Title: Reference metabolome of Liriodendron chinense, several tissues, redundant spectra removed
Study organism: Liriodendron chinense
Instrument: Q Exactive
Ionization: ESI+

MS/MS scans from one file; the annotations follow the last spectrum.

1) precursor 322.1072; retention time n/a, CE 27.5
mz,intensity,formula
193.089,11,C14H11N+•
204.082,3,C15H10N+
205.089,6,C15H11N+•
209.096,2,
220.076,3,C15H10NO+
221.083,17,C15H11NO+•
233.084,3,
235.099,4,
236.107,43,C16H14NO+
237.110,2,
247.099,5,
249.078,12,
250.086,3,C16H12NO2+
251.094,7,C16H13NO2+•
263.093,6,
264.068,4,
264.102,48,C17H14NO2+
265.106,2,
278.081,5,C17H12NO3+
279.088,8,C17H13NO3+•
289.073,2,
292.061,5,
292.097,17,C18H14NO3+
293.104,9,C18H15NO3+•
294.112,34,C18H16NO3+
295.116,2,
307.085,3,
322.107,100,C19H16NO4+ (precursor)
2) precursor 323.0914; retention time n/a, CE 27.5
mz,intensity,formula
177.070,8,C14H9+
178.078,7,
179.085,20,C14H11+
189.070,11,C15H9+
204.057,6,
205.065,18,C15H9O+
206.072,6,
207.080,56,C15H11O+
222.067,17,C15H10O2+•
223.075,5,C15H11O2+
233.060,16,C16H9O2+
234.067,15,C16H10O2+•
235.075,79,C16H11O2+
236.081,6,
237.091,6,C16H13O2+
247.075,9,C17H11O2+
250.062,15,C16H10O3+•
261.055,13,C17H9O3+
262.062,27,C17H10O3+•
263.070,28,C17H11O3+
264.077,8,
265.086,23,C17H13O3+
278.057,13,C17H10O4+•
291.065,8,C18H11O4+
292.073,82,C18H12O4+•
293.080,79,C18H13O4+
308.068,15,C18H12O5+•
323.091,100,C19H15O5+ (precursor)
3) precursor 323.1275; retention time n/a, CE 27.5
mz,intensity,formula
81.071,7,C6H9+
94.042,6,
105.070,10,C8H9+
109.065,6,C7H9O+
122.036,10,
133.065,7,C9H9O+
137.060,100,C8H9O2+
146.036,6,
161.060,74,C10H9O2+
199.075,37,C13H11O2+
202.078,20,C16H10+•
203.086,32,C16H11+
219.080,13,C16H11O+
220.089,11,C16H12O+•
231.080,44,C17H11O+
232.088,10,C17H12O+•
247.076,9,C17H11O2+
248.083,23,C17H12O2+•
259.075,33,C18H11O2+
260.083,14,C18H12O2+•
263.107,28,C18H15O2+
276.078,15,C18H12O3+•
277.086,12,C18H13O3+
291.101,66,C19H15O3+
292.108,19,
295.132,7,
308.105,7,
323.127,73,C20H19O4+ (precursor)
4) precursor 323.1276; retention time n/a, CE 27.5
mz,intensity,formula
91.055,6,C7H7+
105.070,12,C8H9+
115.054,9,C9H7+
133.065,8,C9H9O+
137.060,40,C8H9O2+
149.060,8,C9H9O2+
161.060,64,C10H9O2+
199.076,9,C13H11O2+
202.078,20,C16H10+•
203.086,35,C16H11+
219.080,11,C16H11O+
220.088,12,C16H12O+•
231.080,53,C17H11O+
232.087,8,
247.075,9,
248.083,29,C17H12O2+•
259.075,31,C18H11O2+
260.083,22,C18H12O2+•
263.107,31,C18H15O2+
265.086,5,C17H13O3+
276.078,22,C18H12O3+•
277.086,9,C18H13O3+
291.101,100,C19H15O3+
292.107,9,
293.081,9,C18H13O4+
308.055,6,
308.105,9,
323.128,98,C20H19O4+ (precursor)
5) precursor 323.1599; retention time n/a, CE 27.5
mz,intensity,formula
70.066,16,C4H8N+
84.081,11,C5H10N+
86.097,12,C5H12N+
91.055,8,C7H7+
107.050,9,C7H7O+
108.081,18,C7H10N+
118.065,7,C8H8N+
119.049,8,C8H7O+
120.081,13,C8H10N+
124.076,13,C7H10NO+
135.044,7,C8H7O2+
136.076,100,C8H10NO+
142.086,18,C7H12NO2+
147.044,21,C9H7O2+
149.060,11,C9H9O2+
162.055,17,C9H8NO2+
164.071,41,C9H10NO2+
177.054,16,C10H9O3+
217.049,8,
221.059,9,
226.110,9,
241.134,26,C15H17N2O+
249.055,9,
259.144,29,C15H19N2O2+
269.128,43,C16H17N2O2+
287.139,43,C16H19N2O3+
295.060,7,
305.149,81,C16H21N2O4+
6) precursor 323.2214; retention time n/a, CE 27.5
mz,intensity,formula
55.019,6,C3H3O+
55.055,28,C4H7+
67.055,17,C5H7+
69.034,5,C4H5O+
69.071,16,C5H9+
79.055,19,C6H7+
81.071,17,C6H9+
83.086,14,C6H11+
91.055,13,C7H7+
93.070,13,C7H9+
95.049,6,C6H7O+
95.086,8,C7H11+
97.102,22,C7H13+
105.070,10,C8H9+
107.086,12,C8H11+
117.070,5,C9H9+
119.086,5,C9H11+
123.081,6,C8H11O+
125.096,21,C8H13O+
131.086,5,C10H11+
135.081,6,C9H11O+
147.081,6,C10H11O+
203.127,10,C10H19O4+
223.133,9,C13H19O3+
273.185,11,C18H25O2+
291.195,100,C18H27O3+
305.211,27,C19H29O3+
323.222,7,C19H31O4+ (precursor)
7) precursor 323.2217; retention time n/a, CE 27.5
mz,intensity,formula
55.019,34,C3H3O+
55.055,32,C4H7+
57.034,27,C3H5O+
67.055,100,C5H7+
69.071,60,C5H9+
79.055,54,C6H7+
81.034,25,C5H5O+
81.071,88,C6H9+
85.065,25,C5H9O+
91.055,54,C7H7+
93.070,72,C7H9+
95.050,53,C6H7O+
95.086,60,C7H11+
97.065,55,C6H9O+
105.070,37,C8H9+
107.086,46,C8H11+
109.065,43,C7H9O+
109.101,26,C8H13+
113.060,64,C6H9O2+
119.086,41,C9H11+
121.101,23,C9H13+
131.086,32,C10H11+
133.101,28,C10H13+
135.080,37,C9H11O+
143.086,23,C11H11+
149.060,25,C9H9O2+
273.185,47,C18H25O2+
291.196,80,C18H27O3+
8) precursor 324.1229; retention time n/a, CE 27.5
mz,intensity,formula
178.078,8,
206.073,10,C15H10O+•
218.073,5,
221.096,34,C16H13O+
234.068,10,
249.091,29,C17H13O2+
266.117,6,C17H16NO2+
279.102,100,C18H15O3+
324.123,4,C19H18NO4+ (precursor)

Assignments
1 (322.1072): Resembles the [M]+ spectrum of Corysamine (Cc1c2[n+](cc3c4c(ccc13)OCO4)CCc1cc3c(cc1-2)OCO3, m/z 334.1074); the precursor differs by -C. That gives C19H16NO4+. Treat the relationship as a lead only.
2 (323.0914): The ion is C19H15O5+.
3 (323.1275): The ion is C20H19O4+.
4 (323.1276): The ion is C20H19O4+.
5 (323.1599): C16H23N2O5+; most likely C16H22N2O5 as [M+H]+. No structure assigned.
6 (323.2214): The ion is C19H31O4+. Confidence 1.00.
7 (323.2217): The ion is C19H31O4+. Confidence 1.00.
8 (324.1229): The ion is C19H18NO4+.
